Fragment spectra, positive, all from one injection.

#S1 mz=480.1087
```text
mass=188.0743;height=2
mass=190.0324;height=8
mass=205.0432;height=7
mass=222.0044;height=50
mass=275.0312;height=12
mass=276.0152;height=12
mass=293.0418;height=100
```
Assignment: C21H26N3O4S3+; most likely C21H25N3O4S3 as [M+H]+. No structure assigned. Confidence 0.96. It comes off at 7.6 min.
Peak assignments: 293.0418: C13H13N2O2S2+ | 275.0312: C13H11N2OS2+ | 222.0044: C10H8NOS2+ | 205.0432: C10H9N2OS+ | 190.0324: C10H8NOS+

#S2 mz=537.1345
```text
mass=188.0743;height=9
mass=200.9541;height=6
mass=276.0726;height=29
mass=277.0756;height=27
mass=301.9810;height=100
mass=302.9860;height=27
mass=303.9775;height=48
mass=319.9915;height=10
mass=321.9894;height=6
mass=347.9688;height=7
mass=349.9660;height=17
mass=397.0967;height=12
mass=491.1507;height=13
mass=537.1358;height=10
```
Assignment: Unassigned. It comes off at 7.2 min.

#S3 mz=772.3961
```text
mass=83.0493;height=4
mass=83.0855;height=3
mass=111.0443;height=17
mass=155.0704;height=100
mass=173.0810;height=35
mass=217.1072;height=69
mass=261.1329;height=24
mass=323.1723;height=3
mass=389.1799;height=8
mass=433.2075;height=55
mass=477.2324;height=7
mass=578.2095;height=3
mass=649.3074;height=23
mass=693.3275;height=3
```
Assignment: C34H62NO18+; most likely C34H58O18 as [M+NH4]+. No structure assigned. Confidence 0.90. It comes off at 6.8 min.
Peak assignments: 477.2324: C22H37O11+ | 433.2075: C20H33O10+ | 389.1799: C18H29O9+ | 261.1329: C12H21O6+ | 217.1072: C10H17O5+ | 173.0810: C8H13O4+ | 155.0704: C8H11O3+ | 111.0443: C6H7O2+ | 83.0493: C5H7O+

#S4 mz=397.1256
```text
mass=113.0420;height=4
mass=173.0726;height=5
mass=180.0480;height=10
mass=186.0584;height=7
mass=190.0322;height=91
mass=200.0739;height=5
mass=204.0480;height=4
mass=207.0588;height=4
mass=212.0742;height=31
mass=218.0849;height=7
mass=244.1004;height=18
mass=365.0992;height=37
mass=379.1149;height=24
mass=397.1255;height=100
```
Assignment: C18H25N2O4S2+; most likely C18H24N2O4S2 as [M+H]+. No structure assigned. Confidence 0.98. It comes off at 7.5 min.
Peak assignments: 397.1255: precursor | 379.1149: C18H23N2O3S2+ | 365.0992: C17H21N2O3S2+ | 244.1004: C11H18NO3S+ | 218.0849: C9H16NO3S+ | 212.0742: C10H14NO2S+ | 207.0588: C10H11N2OS+ | 200.0739: C9H14NO2S+ | 190.0322: C10H8NOS+ | 186.0584: C8H12NO2S+ | 180.0480: C9H10NOS+ | 113.0420: C6H9S+
Structure candidates for C18H24N2O4S2 [M+H]+, most likely first: COC(=O)C(C)(C)C(O)C1CSC(C2CSC(c3ccccc3O)=N2)N1 (in silico): 0.06 | COC(=O)C(C)CC(O)C1CSC(C2CSC(c3ccccc3O)=N2)N1 (in silico): 0.05 | COC(=O)CCCC(O)C1CSC(C2CSC(c3ccccc3O)=N2)N1 (in silico): 0.03 | something else: 0.86

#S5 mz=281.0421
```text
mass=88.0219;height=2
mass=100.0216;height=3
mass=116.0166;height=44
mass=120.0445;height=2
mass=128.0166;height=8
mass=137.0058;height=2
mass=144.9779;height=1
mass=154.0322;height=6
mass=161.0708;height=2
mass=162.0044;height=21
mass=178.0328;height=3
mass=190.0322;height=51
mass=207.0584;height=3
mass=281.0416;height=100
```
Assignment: C12H13N2O2S2+; most likely C12H12N2O2S2 as [M+H]+. No structure assigned. Confidence 0.97. It comes off at 7.1 min.
Peak assignments: 281.0416: precursor | 207.0584: C10H11N2OS+ | 190.0322: C10H8NOS+ | 178.0328: C9H8NOS+ | 162.0044: C5H8NOS2+ | 154.0322: C7H8NOS+ | 128.0166: C5H6NOS+ | 116.0166: C4H6NOS+ | 100.0216: C4H6NS+ | 88.0219: C3H6NS+

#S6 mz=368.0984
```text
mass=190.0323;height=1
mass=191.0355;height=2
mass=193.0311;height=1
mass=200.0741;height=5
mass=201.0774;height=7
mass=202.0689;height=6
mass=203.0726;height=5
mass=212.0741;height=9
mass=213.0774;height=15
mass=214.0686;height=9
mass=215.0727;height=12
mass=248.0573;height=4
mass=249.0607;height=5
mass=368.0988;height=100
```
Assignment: No confident match or formula. It comes off at 7.4 min.

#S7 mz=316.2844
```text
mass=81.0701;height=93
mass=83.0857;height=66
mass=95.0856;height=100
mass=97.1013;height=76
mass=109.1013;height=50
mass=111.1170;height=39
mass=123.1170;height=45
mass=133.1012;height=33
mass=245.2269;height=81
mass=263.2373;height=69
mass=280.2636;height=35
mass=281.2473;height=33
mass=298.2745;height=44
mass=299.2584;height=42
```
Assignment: Composition C18H38NO3+; not identified further. Confidence 1.00. It comes off at 7.5 min.
Peak assignments: 299.2584: C18H35O3+ | 298.2745: C18H36NO2+ | 281.2473: C18H33O2+ | 280.2636: C18H34NO+ | 263.2373: C18H31O+ | 245.2269: C18H29+ | 133.1012: C10H13+ | 123.1170: C9H15+ | 111.1170: C8H15+ | 109.1013: C8H13+ | 97.1013: C7H13+ | 95.0856: C7H11+ | 83.0857: C6H11+ | 81.0701: C6H9+

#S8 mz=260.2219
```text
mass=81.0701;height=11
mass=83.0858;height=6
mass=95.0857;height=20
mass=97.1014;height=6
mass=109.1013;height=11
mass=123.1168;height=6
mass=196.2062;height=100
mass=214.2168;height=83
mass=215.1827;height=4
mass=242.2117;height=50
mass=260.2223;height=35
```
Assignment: C14H30NO3+; most likely C14H29NO3 as [M+H]+. No structure assigned. Likely class: Carboxylic acids and derivatives. Confidence 0.99. It comes off at 6.8 min.
Peak assignments: 260.2223: precursor | 242.2117: C14H28NO2+ | 214.2168: C13H28NO+ | 196.2062: C13H26N+ | 123.1168: C9H15+ | 109.1013: C8H13+ | 97.1014: C7H13+ | 95.0857: C7H11+ | 83.0858: C6H11+ | 81.0701: C6H9+
Structure candidates for C14H29NO3 [M+H]+, most likely first: NC(CCCCCCCCCCCCO)C(=O)O (in silico): 0.09 | CCCCCCCCCCCC(O)C(N)C(=O)O (in silico): 0.08 | something else: 0.83

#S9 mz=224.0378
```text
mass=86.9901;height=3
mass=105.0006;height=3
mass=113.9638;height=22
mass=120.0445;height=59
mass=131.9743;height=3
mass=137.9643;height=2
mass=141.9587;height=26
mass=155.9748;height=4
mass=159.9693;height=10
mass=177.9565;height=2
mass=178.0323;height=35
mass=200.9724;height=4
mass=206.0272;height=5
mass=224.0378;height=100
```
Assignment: Dihydroaeruginoic acid, O=C(O)C1CSC(c2ccccc2O)=N1; C10H9NO3S, [M+H]+. No standard was run. Confidence 0.92. It comes off at 6.8 min.
Peak assignments: 224.0378: precursor | 206.0272: C10H8NO2S+ | 178.0323: C9H8NOS+ | 141.9587: C4NO3S+ | 131.9743: C3H2NO3S+ | 120.0445: C7H6NO+ | 113.9638: C3NO2S+ | 105.0006: C3H5O2S+ | 86.9901: C3H3OS+
Structure candidates for C10H9NO3S [M+H]+, most likely first: Dihydroaeruginoic acid, O=C(O)C1CSC(c2ccccc2O)=N1: 0.92 | something else: 0.08

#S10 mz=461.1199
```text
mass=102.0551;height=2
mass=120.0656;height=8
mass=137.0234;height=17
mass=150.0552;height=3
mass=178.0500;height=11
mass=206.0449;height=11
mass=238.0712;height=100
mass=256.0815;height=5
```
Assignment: C21H21N2O10+; most likely C21H20N2O10 as [M+H]+. No structure assigned. Likely class: Benzene and substituted derivatives. Confidence 0.98. It comes off at 6.8 min.
Peak assignments: 256.0815: C11H14NO6+ | 238.0712: C11H12NO5+ | 206.0449: C10H8NO4+ | 178.0500: C9H8NO3+ | 137.0234: C7H5O3+ | 120.0656: C4H10NO3+
Structure candidates for C21H20N2O10 [M+H]+, most likely first: C=C(NC(=O)c1cccc(O)c1O)C(=O)OCC(NC(=O)c1cccc(O)c1O)C(=O)OC: 0.46 | O=C1CC(NC(=O)c2cccc(O)c2O)COC(=O)C(NC(=O)c2cccc(O)c2O)CO1 (in silico): 0.03 | something else: 0.51

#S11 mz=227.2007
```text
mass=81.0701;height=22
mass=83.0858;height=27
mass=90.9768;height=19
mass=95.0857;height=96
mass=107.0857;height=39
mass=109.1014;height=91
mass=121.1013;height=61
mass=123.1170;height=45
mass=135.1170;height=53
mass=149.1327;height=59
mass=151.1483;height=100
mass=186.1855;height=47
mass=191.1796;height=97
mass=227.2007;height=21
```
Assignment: C14H27O2+; most likely C14H26O2 as [M+H]+. No structure assigned. Confidence 0.94. It comes off at 7.6 min.
Peak assignments: 227.2007: precursor | 191.1796: C14H23+ | 151.1483: C11H19+ | 149.1327: C11H17+ | 123.1170: C9H15+ | 121.1013: C9H13+ | 109.1014: C8H13+ | 107.0857: C8H11+ | 95.0857: C7H11+ | 83.0858: C6H11+ | 81.0701: C6H9+

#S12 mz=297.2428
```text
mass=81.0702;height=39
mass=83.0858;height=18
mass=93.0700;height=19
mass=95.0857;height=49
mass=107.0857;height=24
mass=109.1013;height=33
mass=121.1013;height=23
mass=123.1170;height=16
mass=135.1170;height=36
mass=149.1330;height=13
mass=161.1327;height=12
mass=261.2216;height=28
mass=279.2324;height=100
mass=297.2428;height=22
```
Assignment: Composition C18H33O3+; not identified further. Confidence 1.00. It comes off at 7.6 min.
Peak assignments: 297.2428: precursor | 279.2324: C18H31O2+ | 261.2216: C18H29O+ | 161.1327: C12H17+ | 149.1330: C11H17+ | 135.1170: C10H15+ | 123.1170: C9H15+ | 121.1013: C9H13+ | 109.1013: C8H13+ | 107.0857: C8H11+ | 95.0857: C7H11+ | 93.0700: C7H9+ | 83.0858: C6H11+ | 81.0702: C6H9+

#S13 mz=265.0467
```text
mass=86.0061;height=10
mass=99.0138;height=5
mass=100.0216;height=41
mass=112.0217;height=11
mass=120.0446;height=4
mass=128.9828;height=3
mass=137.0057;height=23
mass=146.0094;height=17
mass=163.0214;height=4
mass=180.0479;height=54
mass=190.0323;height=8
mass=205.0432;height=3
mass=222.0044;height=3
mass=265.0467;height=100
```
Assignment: C12H13N2OS2+; most likely C12H12N2OS2 as [M+H]+. No structure assigned. Confidence 0.98. It comes off at 7.5 min.
Peak assignments: 265.0467: precursor | 222.0044: C10H8NOS2+ | 205.0432: C10H9N2OS+ | 190.0323: C10H8NOS+ | 180.0479: C9H10NOS+ | 163.0214: C9H7OS+ | 146.0094: C5H8NS2+ | 137.0057: C7H5OS+ | 128.9828: C5H5S2+ | 120.0446: C7H6NO+ | 112.0217: C5H6NS+ | 100.0216: C4H6NS+ | 86.0061: C3H4NS+
Structure candidates for C12H12N2OS2 [M+H]+, most likely first: Oc1ccccc1C1=NC(C2N=CCS2)CS1 (in silico): 0.15 | something else: 0.85

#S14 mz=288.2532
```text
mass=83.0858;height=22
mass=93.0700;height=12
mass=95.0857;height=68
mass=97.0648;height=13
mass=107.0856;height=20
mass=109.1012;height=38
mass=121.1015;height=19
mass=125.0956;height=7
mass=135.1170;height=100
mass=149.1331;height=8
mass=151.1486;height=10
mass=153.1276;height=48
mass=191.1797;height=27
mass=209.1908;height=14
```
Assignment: Composition C16H34NO3+; not identified further. Confidence 0.95. It comes off at 7.6 min.
Peak assignments: 209.1908: C14H25O+ | 191.1797: C14H23+ | 153.1276: C10H17O+ | 151.1486: C11H19+ | 149.1331: C11H17+ | 135.1170: C10H15+ | 125.0956: C8H13O+ | 121.1015: C9H13+ | 109.1012: C8H13+ | 107.0856: C8H11+ | 97.0648: C6H9O+ | 95.0857: C7H11+ | 93.0700: C7H9+ | 83.0858: C6H11+

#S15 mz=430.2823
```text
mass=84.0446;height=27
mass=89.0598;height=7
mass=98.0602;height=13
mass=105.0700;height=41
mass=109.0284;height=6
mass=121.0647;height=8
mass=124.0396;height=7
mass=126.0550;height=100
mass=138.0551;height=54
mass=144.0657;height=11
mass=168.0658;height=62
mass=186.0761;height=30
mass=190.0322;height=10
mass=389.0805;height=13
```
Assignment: Composition C22H40NO7+; not identified further. Likely class: Organooxygen compounds. Confidence 0.99. It comes off at 7.4 min.
Peak assignments: 186.0761: C8H12NO4+ | 168.0658: C8H10NO3+ | 144.0657: C6H10NO3+ | 138.0551: C7H8NO2+ | 126.0550: C6H8NO2+ | 124.0396: C6H6NO2+ | 121.0647: C8H9O+ | 109.0284: C6H5O2+ | 105.0700: C8H9+ | 98.0602: C5H8NO+ | 89.0598: C4H9O2+ | 84.0446: C4H6NO+
Structure candidates for C22H41NO8 [M+H-H2O]+, most likely first: CCCCCCCCCCCC(O)CC(=O)OC1C(O)C(CO)OC(O)C1NC(C)=O: 0.09 | something else: 0.91

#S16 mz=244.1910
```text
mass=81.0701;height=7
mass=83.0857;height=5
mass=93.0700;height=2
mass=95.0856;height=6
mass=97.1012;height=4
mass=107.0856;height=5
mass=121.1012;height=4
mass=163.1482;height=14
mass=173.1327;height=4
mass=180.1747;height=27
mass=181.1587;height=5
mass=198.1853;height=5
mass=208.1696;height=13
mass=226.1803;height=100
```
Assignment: C13H26NO3+; most likely C13H25NO3 as [M+H]+. No structure assigned. Confidence 0.99. It comes off at 6.8 min.
Peak assignments: 226.1803: C13H24NO2+ | 208.1696: C13H22NO+ | 198.1853: C12H24NO+ | 181.1587: C12H21O+ | 180.1747: C12H22N+ | 173.1327: C13H17+ | 163.1482: C12H19+ | 121.1012: C9H13+ | 107.0856: C8H11+ | 95.0856: C7H11+ | 83.0857: C6H11+ | 81.0701: C6H9+
Structure candidates for C13H25NO3 [M+H]+, most likely first: 13-amino-13-oxotridecanoic acid, NC(=O)CCCCCCCCCCCC(=O)O (in silico): 0.21 | something else: 0.79

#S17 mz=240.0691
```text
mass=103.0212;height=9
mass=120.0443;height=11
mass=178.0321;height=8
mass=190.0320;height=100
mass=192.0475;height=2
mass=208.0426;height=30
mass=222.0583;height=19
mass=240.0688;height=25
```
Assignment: C11H14NO3S+; most likely C11H13NO3S as [M+H]+. No structure assigned. Confidence 0.97. It comes off at 6.8 min.
Peak assignments: 240.0688: precursor | 222.0583: C11H12NO2S+ | 208.0426: C10H10NO2S+ | 190.0320: C10H8NOS+ | 178.0321: C9H8NOS+ | 120.0443: C7H6NO+ | 103.0212: C4H7OS+
Structure candidates for C11H13NO3S [M+H]+, most likely first: COC(O)C1CSC(c2ccccc2O)=N1 (in silico): 0.09 | COCC1(O)CSC(c2ccccc2O)=N1 (in silico): 0.04 | COC1(CO)CSC(c2ccccc2O)=N1 (in silico): 0.03 | COC1SC(c2ccccc2O)=NC1CO (in silico): 0.03 | something else: 0.81

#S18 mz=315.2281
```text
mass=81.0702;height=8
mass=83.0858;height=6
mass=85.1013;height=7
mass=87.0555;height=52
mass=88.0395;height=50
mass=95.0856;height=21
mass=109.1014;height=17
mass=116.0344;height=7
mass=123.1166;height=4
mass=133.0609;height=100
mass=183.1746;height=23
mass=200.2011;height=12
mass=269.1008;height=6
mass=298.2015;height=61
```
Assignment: C16H31N2O4+; most likely C16H30N2O4 as [M+H]+. No structure assigned. Likely class: Carboxylic acids and derivatives. Confidence 0.98. It comes off at 7.4 min.
Peak assignments: 298.2015: C16H28NO4+ | 200.2011: C12H26NO+ | 183.1746: C12H23O+ | 133.0609: C4H9N2O3+ | 116.0344: C4H6NO3+ | 109.1014: C8H13+ | 95.0856: C7H11+ | 88.0395: C3H6NO2+ | 87.0555: C3H7N2O+ | 85.1013: C6H13+ | 83.0858: C6H11+ | 81.0702: C6H9+

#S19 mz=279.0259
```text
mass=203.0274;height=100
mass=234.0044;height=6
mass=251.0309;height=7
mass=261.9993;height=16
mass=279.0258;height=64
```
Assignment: C12H11N2O2S2+; most likely C12H10N2O2S2 as [M+H]+. No structure assigned. Confidence 0.97. It comes off at 6.8 min.
Peak assignments: 279.0258: precursor | 261.9993: C12H8NO2S2+ | 251.0309: C11H11N2OS2+ | 234.0044: C11H8NOS2+ | 203.0274: C10H7N2OS+
Structure candidates for C12H10N2O2S2 [M+H]+, most likely first: Oc1ccccc1-c1nc(C2=NC(O)CS2)cs1 (in silico): 0.15 | something else: 0.85

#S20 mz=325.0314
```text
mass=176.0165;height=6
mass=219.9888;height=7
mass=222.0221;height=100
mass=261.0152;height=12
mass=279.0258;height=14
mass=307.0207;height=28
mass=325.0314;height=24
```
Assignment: C13H13N2O4S2+; most likely C13H12N2O4S2 as [M+H]+. No structure assigned. Confidence 1.00. It comes off at 6.9 min.
Peak assignments: 325.0314: precursor | 307.0207: C13H11N2O3S2+ | 279.0258: C12H11N2O2S2+ | 261.0152: C12H9N2OS2+ | 222.0221: C10H8NO3S+ | 219.9888: C10H6NOS2+ | 176.0165: C9H6NOS+
Structure candidates for C13H12N2O4S2 [M+H]+, most likely first: O=C(NC(CS)C(=O)O)c1csc(-c2ccccc2O)n1 (in silico): 0.18 | something else: 0.82

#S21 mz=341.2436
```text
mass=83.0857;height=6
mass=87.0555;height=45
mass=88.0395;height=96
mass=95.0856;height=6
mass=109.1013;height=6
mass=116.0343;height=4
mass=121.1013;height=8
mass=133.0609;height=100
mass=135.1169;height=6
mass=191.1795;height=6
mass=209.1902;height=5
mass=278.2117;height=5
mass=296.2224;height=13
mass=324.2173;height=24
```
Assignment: C18H33N2O4+; most likely C18H32N2O4 as [M+H]+. No structure assigned. Confidence 0.92. It comes off at 7.5 min.
Peak assignments: 324.2173: C18H30NO4+ | 296.2224: C17H30NO3+ | 278.2117: C17H28NO2+ | 209.1902: C14H25O+ | 191.1795: C14H23+ | 135.1169: C10H15+ | 133.0609: C4H9N2O3+ | 121.1013: C9H13+ | 116.0343: C4H6NO3+ | 109.1013: C8H13+ | 95.0856: C7H11+ | 88.0395: C3H6NO2+ | 87.0555: C3H7N2O+ | 83.0857: C6H11+

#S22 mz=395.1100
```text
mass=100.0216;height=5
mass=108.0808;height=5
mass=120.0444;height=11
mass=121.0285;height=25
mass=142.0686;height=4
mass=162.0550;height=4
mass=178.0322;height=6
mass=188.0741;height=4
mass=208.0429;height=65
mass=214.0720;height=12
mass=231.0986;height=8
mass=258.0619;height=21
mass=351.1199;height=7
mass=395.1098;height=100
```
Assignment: C18H23N2O4S2+; most likely C18H22N2O4S2 as [M+H]+. No structure assigned. Likely class: Carboxylic acids and derivatives. Confidence 0.94. It comes off at 7.7 min.
Peak assignments: 395.1098: precursor | 351.1199: C17H23N2O2S2+ | 258.0619: C11H16NO2S2+ | 231.0986: C10H19N2S2+ | 214.0720: C10H16NS2+ | 208.0429: C10H10NO2S+ | 188.0741: C8H14NO2S+ | 178.0322: C9H8NOS+ | 162.0550: C9H8NO2+ | 142.0686: C7H12NS+ | 121.0285: C7H5O2+ | 120.0444: C7H6NO+ | 108.0808: C7H10N+ | 100.0216: C4H6NS+
Structure candidates for C18H22N2O4S2 [M+H]+, most likely first: CC1(C(=O)O)CSC(C(C)(C)C(O)C2CSC(c3ccccc3O)=N2)=N1 (in silico): 0.06 | CC1(C(=O)O)CSC(C(C)(C)C(S)C2COC(c3ccccc3O)=N2)=N1 (in silico): 0.04 | something else: 0.90

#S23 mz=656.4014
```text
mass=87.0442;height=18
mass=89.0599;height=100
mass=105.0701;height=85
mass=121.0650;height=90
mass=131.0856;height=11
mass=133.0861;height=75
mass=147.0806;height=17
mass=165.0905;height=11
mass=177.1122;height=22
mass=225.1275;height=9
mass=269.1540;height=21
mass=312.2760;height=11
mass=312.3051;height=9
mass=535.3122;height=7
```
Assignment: C34H58NO11+; most likely C34H54O11 as [M+NH4]+. No structure assigned. Confidence 0.96. It comes off at 7.5 min.
Peak assignments: 535.3122: C26H47O11+ | 269.1540: C18H21O2+ | 225.1275: C16H17O+ | 177.1122: C8H17O4+ | 165.0905: C10H13O2+ | 147.0806: C10H11O+ | 133.0861: C6H13O3+ | 131.0856: C10H11+ | 121.0650: C8H9O+ | 105.0701: C8H9+ | 89.0599: C4H9O2+ | 87.0442: C4H7O2+
Structure candidates for C34H54O11 [M+NH4]+, most likely first: CC(c1ccccc1)c1ccc(OCCOCCOCCOCCOCCOCCOCCOCCOCCOCCO)cc1 (in silico): 0.08 | CC(c1ccccc1)c1ccccc1OCCOCCOCCOCCOCCOCCOCCOCCOCCOCCO (in silico): 0.03 | something else: 0.89

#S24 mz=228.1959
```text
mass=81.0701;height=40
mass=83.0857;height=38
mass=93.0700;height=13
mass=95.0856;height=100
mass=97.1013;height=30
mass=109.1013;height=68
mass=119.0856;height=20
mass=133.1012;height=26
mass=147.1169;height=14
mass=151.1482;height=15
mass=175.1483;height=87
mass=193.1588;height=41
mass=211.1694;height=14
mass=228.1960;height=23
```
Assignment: Composition C13H26NO2+; not identified further. Confidence 1.00. It comes off at 7.2 min.
Peak assignments: 228.1960: precursor | 211.1694: C13H23O2+ | 193.1588: C13H21O+ | 175.1483: C13H19+ | 151.1482: C11H19+ | 147.1169: C11H15+ | 133.1012: C10H13+ | 119.0856: C9H11+ | 109.1013: C8H13+ | 97.1013: C7H13+ | 95.0856: C7H11+ | 93.0700: C7H9+ | 83.0857: C6H11+ | 81.0701: C6H9+

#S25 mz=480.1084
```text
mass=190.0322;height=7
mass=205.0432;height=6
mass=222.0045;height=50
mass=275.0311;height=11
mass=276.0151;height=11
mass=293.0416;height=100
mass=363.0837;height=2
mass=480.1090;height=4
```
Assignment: C21H26N3O4S3+; most likely C21H25N3O4S3 as [M+H]+. No structure assigned. Confidence 0.96. It comes off at 6.9 min.
Peak assignments: 480.1090: precursor | 293.0416: C13H13N2O2S2+ | 275.0311: C13H11N2OS2+ | 222.0045: C10H8NOS2+ | 205.0432: C10H9N2OS+ | 190.0322: C10H8NOS+

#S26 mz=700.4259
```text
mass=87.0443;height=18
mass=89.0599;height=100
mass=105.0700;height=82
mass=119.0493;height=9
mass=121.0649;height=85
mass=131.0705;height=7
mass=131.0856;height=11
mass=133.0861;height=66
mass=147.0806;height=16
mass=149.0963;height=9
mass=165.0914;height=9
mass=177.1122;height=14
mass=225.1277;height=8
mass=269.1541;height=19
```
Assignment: C36H62NO12+; most likely C36H58O12 as [M+NH4]+. No structure assigned. Confidence 0.96. It comes off at 7.5 min.
Peak assignments: 269.1541: C18H21O2+ | 225.1277: C16H17O+ | 177.1122: C8H17O4+ | 165.0914: C10H13O2+ | 149.0963: C10H13O+ | 147.0806: C10H11O+ | 133.0861: C6H13O3+ | 131.0856: C10H11+ | 131.0705: C6H11O3+ | 121.0649: C8H9O+ | 119.0493: C8H7O+ | 105.0700: C8H9+ | 89.0599: C4H9O2+ | 87.0443: C4H7O2+

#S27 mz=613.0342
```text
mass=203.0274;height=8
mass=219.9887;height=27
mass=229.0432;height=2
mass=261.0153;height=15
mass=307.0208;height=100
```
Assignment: Not annotated. It comes off at 7.1 min.

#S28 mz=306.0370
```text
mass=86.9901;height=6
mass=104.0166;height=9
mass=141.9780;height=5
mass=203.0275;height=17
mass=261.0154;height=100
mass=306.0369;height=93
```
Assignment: C13H12N3O2S2+; most likely C13H11N3O2S2 as [M+H]+. No structure assigned. Confidence 0.94. It comes off at 7.0 min.
Peak assignments: 306.0369: precursor | 261.0154: C12H9N2OS2+ | 203.0275: C10H7N2OS+ | 141.9780: C5H4NS2+ | 104.0166: C3H6NOS+ | 86.9901: C3H3OS+

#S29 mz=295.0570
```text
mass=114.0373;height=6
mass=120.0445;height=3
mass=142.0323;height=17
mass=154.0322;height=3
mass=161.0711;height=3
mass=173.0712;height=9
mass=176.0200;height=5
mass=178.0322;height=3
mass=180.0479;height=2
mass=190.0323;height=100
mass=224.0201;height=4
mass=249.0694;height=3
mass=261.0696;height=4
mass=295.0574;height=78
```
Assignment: C13H15N2O2S2+; most likely C13H14N2O2S2 as [M+H]+. No structure assigned. Confidence 0.95. It comes off at 7.0 min.
Peak assignments: 295.0574: precursor | 261.0696: C13H13N2O2S+ | 190.0323: C10H8NOS+ | 176.0200: C6H10NOS2+ | 173.0712: C10H9N2O+ | 142.0323: C6H8NOS+ | 114.0373: C5H8NS+
Structure candidates for C13H14N2O2S2 [M+H]+, most likely first: O=CC1CSC(C2CSC(c3ccccc3O)=N2)N1 (in silico): 0.20 | something else: 0.80

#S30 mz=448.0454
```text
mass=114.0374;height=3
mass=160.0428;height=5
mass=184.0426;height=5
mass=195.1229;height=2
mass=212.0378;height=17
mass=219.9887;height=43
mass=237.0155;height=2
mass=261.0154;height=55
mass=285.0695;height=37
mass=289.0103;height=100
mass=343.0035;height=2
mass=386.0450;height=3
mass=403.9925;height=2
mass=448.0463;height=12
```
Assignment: C19H18N3O4S3+; most likely C19H17N3O4S3 as [M+H]+. No structure assigned. Confidence 0.97. It comes off at 7.6 min.
Peak assignments: 448.0463: precursor | 289.0103: C13H9N2O2S2+ | 285.0695: C15H13N2O2S+ | 261.0154: C12H9N2OS2+ | 219.9887: C10H6NOS2+ | 212.0378: C9H10NO3S+ | 184.0426: C8H10NO2S+ | 160.0428: C6H10NO2S+

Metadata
Organism: Escherichia coli
MS platform: Q Exactive
Run details: strain: Nissle; treatment: domoic acid; material: culture extract; method: chelomics
Dataset: 01212021 Chelomics-versus-native-metabolomics benchmarking data
